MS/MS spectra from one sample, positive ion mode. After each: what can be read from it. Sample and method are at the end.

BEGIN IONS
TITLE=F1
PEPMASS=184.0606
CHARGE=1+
96.0445 5 C5H6NO+ (C3H4O3 lost)
102.0915 8
106.0288 8 C6H4NO+ (C2H6O3 lost)
109.0285 5 C6H5O2+ (C2H5NO2 lost)
110.0965 5
124.0394 19 C6H6NO2+ (C2H4O2 lost)
124.0759 6
138.0913 5
138.1278 6
139.0391 28 C7H7O3+ (CH3NO lost)
142.0500 68 C6H8NO3+ (C2H2O lost)
152.0342 6 C7H6NO3+ (CH4O lost)
152.1072 28
166.0500 26 C8H8NO3+ (H2O lost)
166.0860 6
170.0450 100 C7H8NO4+ (CH2 lost)
184.0606 62 precursor
END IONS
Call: Ion formula C8H10NO4+; adduct and structure open. Class: Pyridines and derivatives. RT = 1.9 min

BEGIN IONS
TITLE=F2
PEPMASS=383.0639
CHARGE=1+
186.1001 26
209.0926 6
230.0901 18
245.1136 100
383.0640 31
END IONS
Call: Not annotated. RT = 1.8 min

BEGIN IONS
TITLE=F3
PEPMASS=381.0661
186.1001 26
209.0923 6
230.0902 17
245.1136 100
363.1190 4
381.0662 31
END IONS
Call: Unknown. RT = 2.0 min

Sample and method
Source given for the study: environmental samples
MS platform: Q Exactive
Sample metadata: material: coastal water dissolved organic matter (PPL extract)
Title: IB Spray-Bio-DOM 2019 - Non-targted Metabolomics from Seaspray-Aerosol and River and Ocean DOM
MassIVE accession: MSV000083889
